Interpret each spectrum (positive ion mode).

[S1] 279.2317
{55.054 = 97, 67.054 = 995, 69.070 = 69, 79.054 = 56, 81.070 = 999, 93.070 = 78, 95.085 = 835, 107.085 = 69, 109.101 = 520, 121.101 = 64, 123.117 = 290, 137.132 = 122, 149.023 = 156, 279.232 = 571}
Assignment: The ion is C18H31O2+. Class: Fatty Acyls. Estimated probability 1.00. Retention 8.3 min.
Assigned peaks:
- 279.232 precursor
- 137.132 C10H17+ (loss of C8H14O2)
- 123.117 C9H15+ (loss of C9H16O2)
- 121.101 C9H13+ (loss of C9H18O2)
- 109.101 C8H13+ (loss of C10H18O2)
- 107.085 C8H11+ (loss of C10H20O2)
- 95.085 C7H11+ (loss of C11H20O2)
- 93.070 C7H9+ (loss of C11H22O2)
- 81.070 C6H9+ (loss of C12H22O2)
- 79.054 C6H7+
- 69.070 C5H9+
- 67.054 C5H7+
- 55.054 C4H7+

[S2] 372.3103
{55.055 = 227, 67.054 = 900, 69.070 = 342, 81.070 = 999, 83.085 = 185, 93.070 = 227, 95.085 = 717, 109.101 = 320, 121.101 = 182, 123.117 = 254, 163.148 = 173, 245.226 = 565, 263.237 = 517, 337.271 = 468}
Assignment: C21H38O4, [M+NH4]+: MG 18:2 or an isomer (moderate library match). Class: monoacylglycerol. Retention 8.3 min.
Assigned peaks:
- 263.237 C18H31O+ (loss of C3H11NO3)
- 245.226 C18H29+ (loss of C3H13NO4)
- 163.148 C12H19+
- 123.117 C9H15+
- 121.101 C9H13+
- 109.101 C8H13+
- 95.085 C7H11+
- 93.070 C7H9+
- 83.085 C6H11+
- 81.070 C6H9+

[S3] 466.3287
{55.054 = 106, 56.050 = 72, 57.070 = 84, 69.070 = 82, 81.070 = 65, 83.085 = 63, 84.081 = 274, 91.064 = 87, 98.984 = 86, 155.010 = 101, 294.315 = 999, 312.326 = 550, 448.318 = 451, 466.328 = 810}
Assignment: C23H49NO6P+; most likely C23H48NO6P as [M+H]+. No structure assigned. Class: Glycerophospholipids. Estimated probability 0.97. Retention 8.3 min.
Assigned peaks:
- 466.328 precursor
- 448.318 C23H47NO5P+ (loss of H2O)
- 312.326 C20H42NO+ (loss of C3H7O5P)
- 294.315 C20H40N+ (loss of C3H9O6P)
- 155.010 C3H8O5P+
- 98.984 H4O4P+
- 84.081 C5H10N+
- 83.085 C6H11+
- 81.070 C6H9+
- 69.070 C5H9+
- 57.070 C4H9+
- 56.050 C3H6N+
- 55.054 C4H7+

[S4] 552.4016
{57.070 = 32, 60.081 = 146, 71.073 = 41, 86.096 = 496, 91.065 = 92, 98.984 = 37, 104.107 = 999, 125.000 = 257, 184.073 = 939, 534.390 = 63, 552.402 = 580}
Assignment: Fragments are those of a lysophosphatidylcholine. Mass fits LPC 20:0, C28H58NO7P, as [M+H]+. Retention 8.3 min.
Assigned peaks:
- 552.402 precursor
- 534.390 C28H57NO6P+ (loss of H2O)
- 184.073 C5H15NO4P+
- 125.000 C2H6O4P+
- 104.107 C5H14NO+
- 86.096 C5H12N+
- 60.081 C3H10N+

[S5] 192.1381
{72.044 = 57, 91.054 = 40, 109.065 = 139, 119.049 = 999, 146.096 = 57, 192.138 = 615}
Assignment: Level 2: DEET | C12H17NO | [M+H]+ | CCN(CC)C(=O)c1cccc(C)c1. (Benzenoids / Benzene and substituted derivatives). Retention 8.4 min.
Assigned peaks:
- 192.138 precursor
- 119.049 C8H7O+ (*C(=O)c1cccc(C)c1)
- 109.065 C7H9O+ (loss of C5H9N)
- 91.054 C7H7+ (*c1cccc(C)c1)
- 72.044 C3H6NO+ (loss of C9H12)

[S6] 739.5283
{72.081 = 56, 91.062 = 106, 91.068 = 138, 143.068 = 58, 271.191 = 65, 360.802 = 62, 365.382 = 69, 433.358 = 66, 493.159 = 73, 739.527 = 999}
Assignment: Not annotated. Retention 8.4 min.

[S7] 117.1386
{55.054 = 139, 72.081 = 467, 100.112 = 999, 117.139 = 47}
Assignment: C6H17N2+; most likely C6H16N2 as [M+H]+. No structure assigned. Class: Organonitrogen compounds. Estimated probability 0.99. Retention 8.4 min.
Assigned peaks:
- 117.139 precursor
- 100.112 C6H14N+ (loss of NH3)
- 72.081 C4H10N+ (loss of C2H7N)
- 55.054 C4H7+ (loss of C2H10N2)

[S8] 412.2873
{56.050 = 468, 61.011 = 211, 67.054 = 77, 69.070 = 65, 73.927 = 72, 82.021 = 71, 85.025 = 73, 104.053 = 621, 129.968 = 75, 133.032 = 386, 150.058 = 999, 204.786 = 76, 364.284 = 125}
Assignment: [M+H]+ of C23H41NO3S. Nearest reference: FA 18:2 amide of methionine; the fit is partial. Class: N-acyl amide. Retention 8.4 min.
Assigned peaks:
- 364.284 C22H38NO3+ (loss of CH4S)
- 150.058 C5H12NO2S+
- 133.032 C5H9O2S+
- 104.053 C4H10NS+
- 69.070 C5H9+
- 67.054 C5H7+
- 61.011 C2H5S+
- 56.050 C3H6N+

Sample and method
Source: Mus musculus
Acquired on: Q Exactive
Extract: 70% methanol
Genotype: wild type
Material: ileum
Data set: BAAT knockout mouse metabolome
